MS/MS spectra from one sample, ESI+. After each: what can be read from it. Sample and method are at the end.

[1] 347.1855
Mz=93.070 | intensity=25 | annotation=C7H9+; Mz=95.086 | intensity=29 | annotation=C7H11+; Mz=97.065 | intensity=31 | annotation=C6H9O+;
Mz=107.086 | intensity=28 | annotation=C8H11+; Mz=119.086 | intensity=32 | annotation=C9H11+; Mz=121.101 | intensity=28 | annotation=C9H13+;
Mz=157.101 | intensity=26 | annotation=C12H13+; Mz=163.075 | intensity=28 | annotation=C10H11O2+; Mz=171.117 | intensity=35 | annotation=C13H15+;
Mz=213.127 | intensity=26 | annotation=C15H17O+; Mz=227.107 | intensity=28 | annotation=C15H15O2+; Mz=227.143 | intensity=29;
Mz=241.123 | intensity=28 | annotation=C16H17O2+; Mz=255.139 | intensity=31 | annotation=C17H19O2+ (loss of C3H8O3); Mz=269.154 | intensity=52 | annotation=C18H21O2+ (loss of C2H6O3);
Mz=283.170 | intensity=35 | annotation=C19H23O2+ (loss of CH2O2 + H2O); Mz=287.165 | intensity=45 | annotation=C18H23O3+ (loss of C2H4O2); Mz=301.180 | intensity=38 | annotation=C19H25O3+ (loss of CH2O2);
Mz=311.164 | intensity=31 | annotation=C20H23O3+ (loss of 2 H2O); Mz=315.160 | intensity=31 | annotation=C19H23O4+ (loss of CH4O); Mz=329.176 | intensity=59 | annotation=C20H25O4+ (loss of H2O);
Mz=347.186 | intensity=100 | annotation=C20H27O5+ (precursor)
Annotation?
Ion formula C20H27O5+; adduct and structure open. RT 9.1 min.

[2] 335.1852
Mz=107.086 | intensity=47 | annotation=C8H11+; Mz=119.086 | intensity=52 | annotation=C9H11+; Mz=121.101 | intensity=50 | annotation=C9H13+;
Mz=133.101 | intensity=45 | annotation=C10H13+; Mz=145.101 | intensity=54; Mz=159.117 | intensity=51 | annotation=C12H15+;
Mz=171.117 | intensity=47 | annotation=C13H15+; Mz=173.096 | intensity=52; Mz=187.112 | intensity=51 | annotation=C13H15O+;
Mz=215.107 | intensity=58 | annotation=C14H15O2+; Mz=215.143 | intensity=54; Mz=229.122 | intensity=50;
Mz=239.144 | intensity=44 | annotation=C17H19O+ (loss of C2H8O4); Mz=243.102 | intensity=47; Mz=243.138 | intensity=59 | annotation=C16H19O2+ (loss of C3H8O3);
Mz=257.154 | intensity=88 | annotation=C17H21O2+ (loss of C2H6O3); Mz=271.170 | intensity=54 | annotation=C18H23O2+ (loss of CH2O2 + H2O); Mz=275.164 | intensity=45 | annotation=C17H23O3+ (loss of C2H4O2);
Mz=289.180 | intensity=49; Mz=303.159 | intensity=65; Mz=317.175 | intensity=79;
Mz=335.186 | intensity=100 | annotation=C19H27O5+ (precursor)
Identity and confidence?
Ion formula C19H27O5+; adduct and structure open. RT 8.8 min.

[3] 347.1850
Mz=121.101 | intensity=25 | annotation=C9H13+; Mz=145.101 | intensity=22; Mz=157.101 | intensity=29 | annotation=C12H13+;
Mz=159.117 | intensity=23 | annotation=C12H15+; Mz=171.117 | intensity=22 | annotation=C13H15+; Mz=185.132 | intensity=24 | annotation=C14H17+;
Mz=199.112 | intensity=22 | annotation=C14H15O+; Mz=209.133 | intensity=22 | annotation=C16H17+; Mz=213.127 | intensity=25 | annotation=C15H17O+;
Mz=227.107 | intensity=26 | annotation=C15H15O2+; Mz=227.143 | intensity=22 | annotation=C16H19O+; Mz=241.123 | intensity=28 | annotation=C16H17O2+;
Mz=241.159 | intensity=25 | annotation=C17H21O+; Mz=255.139 | intensity=26 | annotation=C17H19O2+ (loss of C3H8O3); Mz=269.154 | intensity=37 | annotation=C18H21O2+ (loss of C2H6O3);
Mz=283.169 | intensity=29 | annotation=C19H23O2+ (loss of CH2O2 + H2O); Mz=287.165 | intensity=35 | annotation=C18H23O3+ (loss of C2H4O2); Mz=301.180 | intensity=34 | annotation=C19H25O3+ (loss of CH2O2);
Mz=311.164 | intensity=22; Mz=315.160 | intensity=22 | annotation=C19H23O4+ (loss of CH4O); Mz=329.175 | intensity=53 | annotation=C20H25O4+ (loss of H2O);
Mz=347.185 | intensity=100 | annotation=C20H27O5+ (precursor)
Best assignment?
Ion formula C20H27O5+; adduct and structure open. RT 8.6 min.

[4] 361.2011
Mz=107.086 | intensity=20 | annotation=C8H11+; Mz=119.086 | intensity=23 | annotation=C9H11+; Mz=135.044 | intensity=100 | annotation=C8H7O2+;
Mz=157.101 | intensity=26 | annotation=C12H13+; Mz=159.117 | intensity=17 | annotation=C12H15+; Mz=161.096 | intensity=22 | annotation=C11H13O+;
Mz=185.132 | intensity=17; Mz=241.122 | intensity=21; Mz=255.138 | intensity=20 | annotation=C17H19O2+;
Mz=269.153 | intensity=18; Mz=283.133 | intensity=28; Mz=283.169 | intensity=20 | annotation=C19H23O2+ (loss of C2H6O3);
Mz=301.144 | intensity=27 | annotation=C18H21O4+ (loss of C3H8O); Mz=301.180 | intensity=18; Mz=315.160 | intensity=18 | annotation=C19H23O4+ (loss of C2H6O);
Mz=315.196 | intensity=19 | annotation=C20H27O3+ (loss of CH2O2); Mz=319.154 | intensity=81; Mz=325.181 | intensity=18 | annotation=C21H25O3+ (loss of 2 H2O);
Mz=329.175 | intensity=24 | annotation=C20H25O4+ (loss of CH4O); Mz=343.154 | intensity=19; Mz=343.191 | intensity=32 | annotation=C21H27O4+ (loss of H2O);
Mz=361.201 | intensity=50 | annotation=C21H29O5+ (precursor)
What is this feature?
Ion formula C21H29O5+; adduct and structure open. RT 8.7 min.

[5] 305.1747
Mz=107.086 | intensity=21 | annotation=C8H11+; Mz=119.086 | intensity=20 | annotation=C9H11+; Mz=133.101 | intensity=19 | annotation=C10H13+;
Mz=145.101 | intensity=24; Mz=157.101 | intensity=29 | annotation=C12H13+; Mz=159.117 | intensity=24 | annotation=C12H15+;
Mz=161.096 | intensity=20 | annotation=C11H13O+; Mz=171.117 | intensity=25 | annotation=C13H15+; Mz=173.132 | intensity=21 | annotation=C13H17+;
Mz=175.112 | intensity=19 | annotation=C12H15O+; Mz=185.096 | intensity=23 | annotation=C13H13O+; Mz=185.133 | intensity=22 | annotation=C14H17+;
Mz=199.112 | intensity=22 | annotation=C14H15O+; Mz=203.107 | intensity=23 | annotation=C13H15O2+; Mz=217.123 | intensity=18 | annotation=C14H17O2+ (loss of C4H8O2);
Mz=227.143 | intensity=21 | annotation=C16H19O+ (loss of C2H6O3); Mz=231.102 | intensity=21 | annotation=C14H15O3+ (loss of C4H10O); Mz=245.117 | intensity=29;
Mz=245.153 | intensity=35; Mz=259.169 | intensity=41 | annotation=C17H23O2+ (loss of CH2O2); Mz=287.165 | intensity=59 | annotation=C18H23O3+ (loss of H2O);
Mz=305.175 | intensity=100 | annotation=C18H25O4+ (precursor)
Best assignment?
Ion formula C18H25O4+; adduct and structure open. RT 8.9 min.

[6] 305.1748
Mz=107.086 | intensity=31 | annotation=C8H11+; Mz=119.086 | intensity=28 | annotation=C9H11+; Mz=133.101 | intensity=27 | annotation=C10H13+;
Mz=143.085 | intensity=26 | annotation=C11H11+; Mz=157.101 | intensity=39 | annotation=C12H13+; Mz=159.117 | intensity=34 | annotation=C12H15+;
Mz=171.117 | intensity=40 | annotation=C13H15+; Mz=185.096 | intensity=32 | annotation=C13H13O+; Mz=185.133 | intensity=34 | annotation=C14H17+;
Mz=199.112 | intensity=31 | annotation=C14H15O+; Mz=199.149 | intensity=36 | annotation=C15H19+; Mz=203.107 | intensity=35 | annotation=C13H15O2+;
Mz=217.122 | intensity=28; Mz=227.107 | intensity=32 | annotation=C15H15O2+ (loss of C3H10O2); Mz=227.142 | intensity=26;
Mz=231.138 | intensity=29 | annotation=C15H19O2+ (loss of C3H6O2); Mz=245.118 | intensity=45 | annotation=C15H17O3+ (loss of C3H8O); Mz=245.154 | intensity=43 | annotation=C16H21O2+ (loss of C2H4O2);
Mz=259.133 | intensity=31 | annotation=C16H19O3+ (loss of C2H6O); Mz=259.169 | intensity=57 | annotation=C17H23O2+ (loss of CH2O2); Mz=287.165 | intensity=60 | annotation=C18H23O3+ (loss of H2O);
Mz=305.175 | intensity=100 | annotation=C18H25O4+ (precursor)
Best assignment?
Ion formula C18H25O4+; adduct and structure open. RT 8.8 min.

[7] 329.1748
Mz=95.086 | intensity=19 | annotation=C7H11+; Mz=107.086 | intensity=19 | annotation=C8H11+; Mz=119.086 | intensity=27 | annotation=C9H11+;
Mz=131.086 | intensity=18 | annotation=C10H11+; Mz=135.081 | intensity=18 | annotation=C9H11O+; Mz=145.101 | intensity=20;
Mz=171.117 | intensity=21 | annotation=C13H15+; Mz=173.096 | intensity=22; Mz=185.096 | intensity=19 | annotation=C13H13O+;
Mz=223.114 | intensity=20; Mz=223.148 | intensity=18 | annotation=C17H19+; Mz=225.128 | intensity=21 | annotation=C16H17O+;
Mz=237.129 | intensity=21; Mz=241.122 | intensity=22 | annotation=C16H17O2+ (loss of C4H8O2); Mz=251.146 | intensity=19;
Mz=255.139 | intensity=21 | annotation=C17H19O2+ (loss of C3H6O2); Mz=269.120 | intensity=17; Mz=269.154 | intensity=36 | annotation=C18H21O2+ (loss of C2H4O2);
Mz=283.170 | intensity=39 | annotation=C19H23O2+ (loss of CH2O2); Mz=297.149 | intensity=21 | annotation=C19H21O3+ (loss of CH4O); Mz=311.165 | intensity=51 | annotation=C20H23O3+ (loss of H2O);
Mz=329.175 | intensity=100 | annotation=C20H25O4+ (precursor)
Which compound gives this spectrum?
Ion formula C20H25O4+; adduct and structure open. RT 8.7 min.

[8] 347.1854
Mz=107.086 | intensity=33 | annotation=C8H11+; Mz=145.101 | intensity=37; Mz=149.096 | intensity=28 | annotation=C10H13O+;
Mz=157.101 | intensity=28 | annotation=C12H13+; Mz=171.117 | intensity=31 | annotation=C13H15+; Mz=183.117 | intensity=28 | annotation=C14H15+;
Mz=199.112 | intensity=30 | annotation=C14H15O+; Mz=227.107 | intensity=36 | annotation=C15H15O2+; Mz=227.143 | intensity=34 | annotation=C16H19O+;
Mz=241.122 | intensity=40 | annotation=C16H17O2+; Mz=241.159 | intensity=28; Mz=255.138 | intensity=32 | annotation=C17H19O2+ (loss of C3H8O3);
Mz=269.154 | intensity=51 | annotation=C18H21O2+ (loss of C2H6O3); Mz=283.169 | intensity=44 | annotation=C19H23O2+ (loss of CH2O2 + H2O); Mz=287.128 | intensity=53 | annotation=C17H19O4+ (loss of C3H8O);
Mz=287.164 | intensity=49 | annotation=C18H23O3+ (loss of C2H4O2); Mz=301.181 | intensity=47 | annotation=C19H25O3+ (loss of CH2O2); Mz=311.164 | intensity=34 | annotation=C20H23O3+ (loss of 2 H2O);
Mz=315.123 | intensity=33; Mz=315.160 | intensity=39 | annotation=C19H23O4+ (loss of CH4O); Mz=329.175 | intensity=70 | annotation=C20H25O4+ (loss of H2O);
Mz=347.186 | intensity=100 | annotation=C20H27O5+ (precursor)
Which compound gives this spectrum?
Ion formula C20H27O5+; adduct and structure open. RT 8.7 min.

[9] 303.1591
Mz=93.071 | intensity=19 | annotation=C7H9+; Mz=107.086 | intensity=20 | annotation=C8H11+; Mz=145.101 | intensity=22;
Mz=157.101 | intensity=22 | annotation=C12H13+; Mz=159.117 | intensity=19 | annotation=C12H15+; Mz=171.117 | intensity=20 | annotation=C13H15+;
Mz=173.097 | intensity=18; Mz=183.117 | intensity=18 | annotation=C14H15+; Mz=187.112 | intensity=19 | annotation=C13H15O+;
Mz=197.132 | intensity=26; Mz=201.091 | intensity=21 | annotation=C13H13O2+; Mz=201.127 | intensity=22 | annotation=C14H17O+;
Mz=219.102 | intensity=34 | annotation=C13H15O3+ (loss of C5H8O); Mz=225.128 | intensity=22 | annotation=C16H17O+ (loss of C2H6O3); Mz=229.122 | intensity=18 | annotation=C15H17O2+ (loss of C3H6O2);
Mz=243.100 | intensity=20; Mz=243.138 | intensity=45 | annotation=C16H19O2+ (loss of C2H4O2); Mz=245.117 | intensity=24;
Mz=257.153 | intensity=33; Mz=285.149 | intensity=38 | annotation=C18H21O3+ (loss of H2O); Mz=285.185 | intensity=19;
Mz=303.159 | intensity=100 | annotation=C18H23O4+ (precursor)
What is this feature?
Ion formula C18H23O4+; adduct and structure open. RT 8.8 min.

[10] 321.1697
Mz=95.086 | intensity=41 | annotation=C7H11+; Mz=107.086 | intensity=47 | annotation=C8H11+; Mz=119.086 | intensity=51 | annotation=C9H11+;
Mz=121.101 | intensity=49 | annotation=C9H13+; Mz=133.101 | intensity=56 | annotation=C10H13+; Mz=145.101 | intensity=48;
Mz=159.117 | intensity=53 | annotation=C12H15+; Mz=171.117 | intensity=39 | annotation=C13H15+; Mz=173.097 | intensity=53;
Mz=173.132 | intensity=44 | annotation=C13H17+; Mz=187.112 | intensity=45 | annotation=C13H15O+; Mz=201.128 | intensity=58 | annotation=C14H17O+;
Mz=215.142 | intensity=47; Mz=229.123 | intensity=51 | annotation=C15H17O2+ (loss of C3H8O3); Mz=243.138 | intensity=72 | annotation=C16H19O2+ (loss of C2H6O3);
Mz=257.153 | intensity=54; Mz=261.149 | intensity=51 | annotation=C16H21O3+ (loss of C2H4O2); Mz=275.164 | intensity=58 | annotation=C17H23O3+ (loss of CH2O2);
Mz=289.144 | intensity=44 | annotation=C17H21O4+ (loss of CH4O); Mz=303.159 | intensity=81 | annotation=C18H23O4+ (loss of H2O); Mz=303.196 | intensity=46;
Mz=321.170 | intensity=100 | annotation=C18H25O5+ (precursor)
What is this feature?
Likely formula C18H24O5 ([M+H]+, ion C18H25O5+). RT 8.9 min.

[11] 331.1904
Mz=93.070 | intensity=20 | annotation=C7H9+; Mz=107.086 | intensity=24 | annotation=C8H11+; Mz=119.086 | intensity=22 | annotation=C9H11+;
Mz=131.085 | intensity=21 | annotation=C10H11+; Mz=133.101 | intensity=22 | annotation=C10H13+; Mz=143.085 | intensity=19 | annotation=C11H11+;
Mz=145.102 | intensity=20; Mz=157.101 | intensity=20 | annotation=C12H13+; Mz=161.096 | intensity=19 | annotation=C11H13O+;
Mz=171.117 | intensity=24 | annotation=C13H15+; Mz=183.117 | intensity=24 | annotation=C14H15+; Mz=211.113 | intensity=19 | annotation=C15H15O+;
Mz=225.128 | intensity=23 | annotation=C16H17O+; Mz=225.164 | intensity=23; Mz=229.122 | intensity=27;
Mz=253.159 | intensity=20 | annotation=C18H21O+ (loss of C2H6O3); Mz=267.175 | intensity=19 | annotation=C19H23O+ (loss of CH2O2 + H2O); Mz=271.134 | intensity=22 | annotation=C17H19O3+ (loss of C3H8O);
Mz=271.168 | intensity=27; Mz=285.185 | intensity=43 | annotation=C19H25O2+ (loss of CH2O2); Mz=313.180 | intensity=55 | annotation=C20H25O3+ (loss of H2O);
Mz=331.191 | intensity=100 | annotation=C20H27O4+ (precursor)
Best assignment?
Ion formula C20H27O4+; adduct and structure open. RT 9.0 min.

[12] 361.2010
Mz=107.086 | intensity=33 | annotation=C8H11+; Mz=119.086 | intensity=30 | annotation=C9H11+; Mz=133.102 | intensity=39 | annotation=C10H13+;
Mz=157.101 | intensity=36 | annotation=C12H13+; Mz=171.117 | intensity=33 | annotation=C13H15+; Mz=185.097 | intensity=30 | annotation=C13H13O+;
Mz=199.112 | intensity=31 | annotation=C14H15O+; Mz=237.127 | intensity=30; Mz=241.123 | intensity=32 | annotation=C16H17O2+;
Mz=241.158 | intensity=33; Mz=255.138 | intensity=32 | annotation=C17H19O2+; Mz=269.154 | intensity=39 | annotation=C18H21O2+ (loss of C3H8O3);
Mz=283.138 | intensity=49; Mz=283.170 | intensity=48 | annotation=C19H23O2+ (loss of C2H6O3); Mz=297.185 | intensity=31 | annotation=C20H25O2+ (loss of CH2O2 + H2O);
Mz=301.144 | intensity=35 | annotation=C18H21O4+ (loss of C3H8O); Mz=301.180 | intensity=35 | annotation=C19H25O3+ (loss of C2H4O2); Mz=311.164 | intensity=32 | annotation=C20H23O3+ (loss of CH6O2);
Mz=329.176 | intensity=37 | annotation=C20H25O4+ (loss of CH4O); Mz=343.153 | intensity=34; Mz=343.191 | intensity=58 | annotation=C21H27O4+ (loss of H2O);
Mz=361.201 | intensity=100 | annotation=C21H29O5+ (precursor)
Which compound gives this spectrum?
Ion formula C21H29O5+; adduct and structure open. RT 9.1 min.

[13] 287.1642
Mz=135.081 | intensity=15 | annotation=C9H11O+; Mz=145.101 | intensity=14; Mz=157.101 | intensity=16 | annotation=C12H13+;
Mz=159.117 | intensity=14 | annotation=C12H15+; Mz=161.096 | intensity=14 | annotation=C11H13O+; Mz=171.081 | intensity=14 | annotation=C12H11O+;
Mz=171.117 | intensity=18 | annotation=C13H15+; Mz=173.096 | intensity=14; Mz=185.097 | intensity=15 | annotation=C13H13O+;
Mz=185.132 | intensity=18; Mz=199.112 | intensity=15 | annotation=C14H15O+ (loss of C4H8O2); Mz=199.148 | intensity=19 | annotation=C15H19+ (loss of C3H4O3);
Mz=213.092 | intensity=16 | annotation=C14H13O2+ (loss of C4H10O); Mz=213.125 | intensity=15; Mz=226.123 | intensity=17;
Mz=227.107 | intensity=25 | annotation=C15H15O2+ (loss of C3H8O); Mz=227.144 | intensity=28 | annotation=C16H19O+ (loss of C2H4O2); Mz=241.121 | intensity=15;
Mz=241.159 | intensity=23; Mz=269.127 | intensity=21; Mz=269.155 | intensity=34 | annotation=C18H21O2+ (loss of H2O);
Mz=287.165 | intensity=100 | annotation=C18H23O3+ (precursor)
Identity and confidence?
Ion formula C18H23O3+; adduct and structure open. RT 9.0 min.

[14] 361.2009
Mz=107.086 | intensity=33 | annotation=C8H11+; Mz=109.065 | intensity=32 | annotation=C7H9O+; Mz=119.086 | intensity=35 | annotation=C9H11+;
Mz=133.101 | intensity=26 | annotation=C10H13+; Mz=157.101 | intensity=31 | annotation=C12H13+; Mz=183.117 | intensity=31 | annotation=C14H15+;
Mz=199.113 | intensity=28 | annotation=C14H15O+; Mz=213.128 | intensity=31 | annotation=C15H17O+; Mz=227.108 | intensity=33 | annotation=C15H15O2+;
Mz=227.144 | intensity=28 | annotation=C16H19O+; Mz=241.122 | intensity=28 | annotation=C16H17O2+; Mz=255.137 | intensity=31;
Mz=269.152 | intensity=34; Mz=283.133 | intensity=41 | annotation=C18H19O3+ (loss of C3H10O2); Mz=283.166 | intensity=44;
Mz=297.185 | intensity=29 | annotation=C20H25O2+ (loss of CH2O2 + H2O); Mz=301.144 | intensity=34 | annotation=C18H21O4+ (loss of C3H8O); Mz=301.181 | intensity=29 | annotation=C19H25O3+ (loss of C2H4O2);
Mz=329.138 | intensity=29; Mz=329.175 | intensity=37 | annotation=C20H25O4+ (loss of CH4O); Mz=343.191 | intensity=49 | annotation=C21H27O4+ (loss of H2O);
Mz=361.202 | intensity=100 | annotation=C21H29O5+ (precursor)
Identity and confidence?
Ion formula C21H29O5+; adduct and structure open. RT 9.0 min.

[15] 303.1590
Mz=93.070 | intensity=18 | annotation=C7H9+; Mz=105.070 | intensity=23 | annotation=C8H9+; Mz=107.086 | intensity=27 | annotation=C8H11+;
Mz=119.086 | intensity=20 | annotation=C9H11+; Mz=131.086 | intensity=22 | annotation=C10H11+; Mz=133.101 | intensity=31 | annotation=C10H13+;
Mz=145.101 | intensity=18; Mz=157.101 | intensity=29 | annotation=C12H13+; Mz=169.101 | intensity=20 | annotation=C13H13+;
Mz=171.117 | intensity=22 | annotation=C13H15+; Mz=173.097 | intensity=23; Mz=183.117 | intensity=24 | annotation=C14H15+;
Mz=197.133 | intensity=27 | annotation=C15H17+; Mz=201.091 | intensity=18; Mz=215.143 | intensity=18 | annotation=C15H19O+ (loss of C3H4O3);
Mz=229.123 | intensity=19 | annotation=C15H17O2+ (loss of C3H6O2); Mz=243.101 | intensity=22; Mz=243.138 | intensity=42;
Mz=257.154 | intensity=43 | annotation=C17H21O2+ (loss of CH2O2); Mz=285.149 | intensity=39 | annotation=C18H21O3+ (loss of H2O); Mz=285.185 | intensity=26;
Mz=303.159 | intensity=100 | annotation=C18H23O4+ (precursor)
What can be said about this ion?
Ion formula C18H23O4+; adduct and structure open. RT 9.0 min.

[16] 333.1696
Mz=107.086 | intensity=27 | annotation=C8H11+; Mz=109.065 | intensity=29 | annotation=C7H9O+; Mz=119.086 | intensity=37 | annotation=C9H11+;
Mz=121.102 | intensity=29 | annotation=C9H13+; Mz=145.101 | intensity=34; Mz=157.101 | intensity=38 | annotation=C12H13+;
Mz=159.117 | intensity=30 | annotation=C12H15+; Mz=171.117 | intensity=44 | annotation=C13H15+; Mz=185.133 | intensity=39 | annotation=C14H17+;
Mz=199.112 | intensity=29 | annotation=C14H15O+; Mz=213.127 | intensity=52 | annotation=C15H17O+; Mz=227.143 | intensity=39 | annotation=C16H19O+;
Mz=241.123 | intensity=31 | annotation=C16H17O2+ (loss of C3H8O3); Mz=245.153 | intensity=28; Mz=255.138 | intensity=44;
Mz=269.154 | intensity=38 | annotation=C18H21O2+ (loss of CH2O2 + H2O); Mz=273.149 | intensity=48 | annotation=C17H21O3+ (loss of C2H4O2); Mz=287.164 | intensity=45 | annotation=C18H23O3+ (loss of CH2O2);
Mz=301.144 | intensity=45 | annotation=C18H21O4+ (loss of CH4O); Mz=315.159 | intensity=49 | annotation=C19H23O4+ (loss of H2O); Mz=315.196 | intensity=42;
Mz=333.169 | intensity=100 | annotation=C19H25O5+ (precursor)
Best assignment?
Ion formula C19H25O5+; adduct and structure open. RT 8.7 min.

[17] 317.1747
Mz=119.086 | intensity=21 | annotation=C9H11+; Mz=133.101 | intensity=17 | annotation=C10H13+; Mz=145.101 | intensity=21;
Mz=157.101 | intensity=20 | annotation=C12H13+; Mz=159.117 | intensity=17 | annotation=C12H15+; Mz=171.117 | intensity=19 | annotation=C13H15+;
Mz=173.096 | intensity=17; Mz=183.117 | intensity=18 | annotation=C14H15+; Mz=197.133 | intensity=18 | annotation=C15H17+;
Mz=211.113 | intensity=21 | annotation=C15H15O+; Mz=211.148 | intensity=19 | annotation=C16H19+; Mz=215.107 | intensity=20 | annotation=C14H15O2+;
Mz=229.122 | intensity=18 | annotation=C15H17O2+ (loss of C4H8O2); Mz=239.144 | intensity=21 | annotation=C17H19O+ (loss of C2H6O3); Mz=243.138 | intensity=20 | annotation=C16H19O2+ (loss of C3H6O2);
Mz=253.159 | intensity=17; Mz=257.117 | intensity=23; Mz=257.154 | intensity=32 | annotation=C17H21O2+ (loss of C2H4O2);
Mz=271.170 | intensity=37 | annotation=C18H23O2+ (loss of CH2O2); Mz=299.164 | intensity=44 | annotation=C19H23O3+ (loss of H2O); Mz=299.201 | intensity=17;
Mz=317.175 | intensity=100 | annotation=C19H25O4+ (precursor)
What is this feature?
Ion formula C19H25O4+; adduct and structure open. RT 8.6 min.

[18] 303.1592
Mz=107.086 | intensity=20 | annotation=C8H11+; Mz=171.117 | intensity=25 | annotation=C13H15+; Mz=173.096 | intensity=18;
Mz=183.117 | intensity=22 | annotation=C14H15+; Mz=187.112 | intensity=18 | annotation=C13H15O+; Mz=197.133 | intensity=25 | annotation=C15H17+;
Mz=199.112 | intensity=30 | annotation=C14H15O+; Mz=201.091 | intensity=52 | annotation=C13H13O2+; Mz=201.128 | intensity=18 | annotation=C14H17O+;
Mz=211.112 | intensity=18 | annotation=C15H15O+ (loss of C3H8O3); Mz=219.102 | intensity=33 | annotation=C13H15O3+ (loss of C5H8O); Mz=225.128 | intensity=22 | annotation=C16H17O+ (loss of C2H6O3);
Mz=227.108 | intensity=22 | annotation=C15H15O2+ (loss of C3H8O2); Mz=239.144 | intensity=37 | annotation=C17H19O+ (loss of CH2O2 + H2O); Mz=241.159 | intensity=38 | annotation=C17H21O+ (loss of CH2O3);
Mz=243.101 | intensity=29; Mz=243.138 | intensity=39 | annotation=C16H19O2+ (loss of C2H4O2); Mz=257.154 | intensity=41 | annotation=C17H21O2+ (loss of CH2O2);
Mz=267.138 | intensity=29 | annotation=C18H19O2+ (loss of 2 H2O); Mz=285.149 | intensity=68 | annotation=C18H21O3+ (loss of H2O); Mz=285.185 | intensity=19;
Mz=303.160 | intensity=100 | annotation=C18H23O4+ (precursor)
Identity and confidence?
Ion formula C18H23O4+; adduct and structure open. RT 8.7 min.

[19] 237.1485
Mz=93.070 | intensity=3; Mz=105.070 | intensity=5 | annotation=C8H9+; Mz=107.086 | intensity=4 | annotation=C8H11+;
Mz=119.086 | intensity=4 | annotation=C9H11+; Mz=121.101 | intensity=5 | annotation=C9H13+; Mz=131.086 | intensity=6 | annotation=C10H11+;
Mz=133.101 | intensity=5 | annotation=C10H13+; Mz=135.081 | intensity=3; Mz=135.117 | intensity=3;
Mz=145.101 | intensity=3; Mz=149.096 | intensity=5 | annotation=C10H13O+ (loss of C4H8O2); Mz=149.133 | intensity=3;
Mz=159.117 | intensity=58 | annotation=C12H15+ (loss of C2H6O3); Mz=163.075 | intensity=4 | annotation=C10H11O2+ (loss of C4H10O); Mz=163.112 | intensity=4 | annotation=C11H15O+ (loss of C3H6O2);
Mz=177.091 | intensity=8 | annotation=C11H13O2+ (loss of C3H8O); Mz=177.127 | intensity=17 | annotation=C12H17O+ (loss of C2H4O2); Mz=191.143 | intensity=3;
Mz=205.085 | intensity=4; Mz=205.122 | intensity=100 | annotation=C13H17O2+ (loss of CH4O); Mz=219.138 | intensity=5 | annotation=C14H19O2+ (loss of H2O);
Mz=237.148 | intensity=10 | annotation=C14H21O3+ (precursor)
Best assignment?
Likely formula C14H20O3 ([M+H]+, ion C14H21O3+). RT 8.8 min.

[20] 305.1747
Mz=107.086 | intensity=26 | annotation=C8H11+; Mz=119.086 | intensity=25 | annotation=C9H11+; Mz=133.101 | intensity=25 | annotation=C10H13+;
Mz=145.101 | intensity=24; Mz=151.076 | intensity=23 | annotation=C9H11O2+; Mz=157.101 | intensity=33 | annotation=C12H13+;
Mz=159.117 | intensity=31 | annotation=C12H15+; Mz=161.096 | intensity=26 | annotation=C11H13O+; Mz=171.117 | intensity=37 | annotation=C13H15+;
Mz=185.132 | intensity=24 | annotation=C14H17+; Mz=199.112 | intensity=29 | annotation=C14H15O+; Mz=213.128 | intensity=24 | annotation=C15H17O+ (loss of C3H8O3);
Mz=217.123 | intensity=23 | annotation=C14H17O2+ (loss of C4H8O2); Mz=227.107 | intensity=26 | annotation=C15H15O2+ (loss of C3H10O2); Mz=227.143 | intensity=25 | annotation=C16H19O+ (loss of C2H6O3);
Mz=231.138 | intensity=23 | annotation=C15H19O2+ (loss of C3H6O2); Mz=241.158 | intensity=24; Mz=245.118 | intensity=32 | annotation=C15H17O3+ (loss of C3H8O);
Mz=245.153 | intensity=41; Mz=259.170 | intensity=47 | annotation=C17H23O2+ (loss of CH2O2); Mz=287.164 | intensity=56 | annotation=C18H23O3+ (loss of H2O);
Mz=305.175 | intensity=100 | annotation=C18H25O4+ (precursor)
Which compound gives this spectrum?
Ion formula C18H25O4+; adduct and structure open. RT 9.0 min.

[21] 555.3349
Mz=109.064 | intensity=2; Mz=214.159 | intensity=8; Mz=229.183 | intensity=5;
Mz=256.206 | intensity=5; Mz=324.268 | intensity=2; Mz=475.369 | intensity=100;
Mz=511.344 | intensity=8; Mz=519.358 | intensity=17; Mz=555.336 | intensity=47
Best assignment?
Not annotated. RT 9.0 min.

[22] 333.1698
Mz=95.086 | intensity=22 | annotation=C7H11+; Mz=107.086 | intensity=29 | annotation=C8H11+; Mz=119.086 | intensity=28 | annotation=C9H11+;
Mz=121.101 | intensity=22 | annotation=C9H13+; Mz=135.081 | intensity=26 | annotation=C9H11O+; Mz=145.101 | intensity=23;
Mz=157.101 | intensity=37 | annotation=C12H13+; Mz=159.117 | intensity=29 | annotation=C12H15+; Mz=171.117 | intensity=30 | annotation=C13H15+;
Mz=185.133 | intensity=29 | annotation=C14H17+; Mz=199.112 | intensity=22 | annotation=C14H15O+; Mz=213.128 | intensity=26 | annotation=C15H17O+;
Mz=217.086 | intensity=59 | annotation=C13H13O3+; Mz=227.143 | intensity=28 | annotation=C16H19O+; Mz=241.122 | intensity=25;
Mz=255.138 | intensity=34 | annotation=C17H19O2+ (loss of C2H6O3); Mz=273.149 | intensity=34 | annotation=C17H21O3+ (loss of C2H4O2); Mz=287.164 | intensity=28 | annotation=C18H23O3+ (loss of CH2O2);
Mz=301.144 | intensity=96 | annotation=C18H21O4+ (loss of CH4O); Mz=315.159 | intensity=35 | annotation=C19H23O4+ (loss of H2O); Mz=315.196 | intensity=37;
Mz=333.169 | intensity=100 | annotation=C19H25O5+ (precursor)
Which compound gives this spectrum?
Ion formula C19H25O5+; adduct and structure open. RT 9.0 min.

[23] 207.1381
Mz=81.071 | intensity=4 | annotation=C6H9+; Mz=85.029 | intensity=100 | annotation=C4H5O2+; Mz=123.117 | intensity=59 | annotation=C9H15+ (loss of C4H4O2);
Mz=151.075 | intensity=2; Mz=207.138 | intensity=10 | annotation=C13H19O2+ (precursor)
Annotation?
Ion formula C13H19O2+; adduct and structure open. RT 8.6 min.

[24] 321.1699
Mz=107.086 | intensity=43 | annotation=C8H11+; Mz=119.086 | intensity=45 | annotation=C9H11+; Mz=145.102 | intensity=43;
Mz=157.101 | intensity=36 | annotation=C12H13+; Mz=159.081 | intensity=38 | annotation=C11H11O+; Mz=159.117 | intensity=47 | annotation=C12H15+;
Mz=173.096 | intensity=44; Mz=173.132 | intensity=37 | annotation=C13H17+; Mz=187.112 | intensity=41 | annotation=C13H15O+;
Mz=201.091 | intensity=42 | annotation=C13H13O2+; Mz=201.128 | intensity=52 | annotation=C14H17O+; Mz=215.108 | intensity=39 | annotation=C14H15O2+;
Mz=215.143 | intensity=48 | annotation=C15H19O+; Mz=229.123 | intensity=51 | annotation=C15H17O2+ (loss of C3H8O3); Mz=243.138 | intensity=62 | annotation=C16H19O2+ (loss of C2H6O3);
Mz=257.154 | intensity=41 | annotation=C17H21O2+ (loss of CH2O2 + H2O); Mz=261.149 | intensity=45 | annotation=C16H21O3+ (loss of C2H4O2); Mz=275.164 | intensity=43 | annotation=C17H23O3+ (loss of CH2O2);
Mz=289.144 | intensity=36 | annotation=C17H21O4+ (loss of CH4O); Mz=303.160 | intensity=67 | annotation=C18H23O4+ (loss of H2O); Mz=303.196 | intensity=49;
Mz=321.170 | intensity=100 | annotation=C18H25O5+ (precursor)
Best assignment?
Ion formula C18H25O5+; adduct and structure open. RT 8.6 min.

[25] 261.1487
Mz=105.071 | intensity=4 | annotation=C8H9+; Mz=119.086 | intensity=5 | annotation=C9H11+; Mz=131.086 | intensity=4 | annotation=C10H11+;
Mz=133.101 | intensity=4 | annotation=C10H13+; Mz=143.086 | intensity=3 | annotation=C11H11+; Mz=145.101 | intensity=7;
Mz=157.102 | intensity=4 | annotation=C12H13+; Mz=159.081 | intensity=5 | annotation=C11H11O+; Mz=159.117 | intensity=10 | annotation=C12H15+;
Mz=161.096 | intensity=8 | annotation=C11H13O+; Mz=173.096 | intensity=7; Mz=173.133 | intensity=8 | annotation=C13H17+ (loss of C3H4O3);
Mz=183.117 | intensity=7 | annotation=C14H15+ (loss of C2H6O3); Mz=187.112 | intensity=50 | annotation=C13H15O+ (loss of C3H6O2); Mz=201.091 | intensity=8 | annotation=C13H13O2+ (loss of C3H8O);
Mz=201.128 | intensity=21 | annotation=C14H17O+ (loss of C2H4O2); Mz=215.107 | intensity=3 | annotation=C14H15O2+ (loss of C2H6O); Mz=215.143 | intensity=6 | annotation=C15H19O+ (loss of CH2O2);
Mz=229.122 | intensity=5; Mz=243.102 | intensity=4; Mz=243.138 | intensity=9 | annotation=C16H19O2+ (loss of H2O);
Mz=261.149 | intensity=100 | annotation=C16H21O3+ (precursor)
Which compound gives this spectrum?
Ion formula C16H21O3+; adduct and structure open. RT 8.6 min.

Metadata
Source given for the study: environmental samples
Mass spectrometer: Q Exactive
Preparation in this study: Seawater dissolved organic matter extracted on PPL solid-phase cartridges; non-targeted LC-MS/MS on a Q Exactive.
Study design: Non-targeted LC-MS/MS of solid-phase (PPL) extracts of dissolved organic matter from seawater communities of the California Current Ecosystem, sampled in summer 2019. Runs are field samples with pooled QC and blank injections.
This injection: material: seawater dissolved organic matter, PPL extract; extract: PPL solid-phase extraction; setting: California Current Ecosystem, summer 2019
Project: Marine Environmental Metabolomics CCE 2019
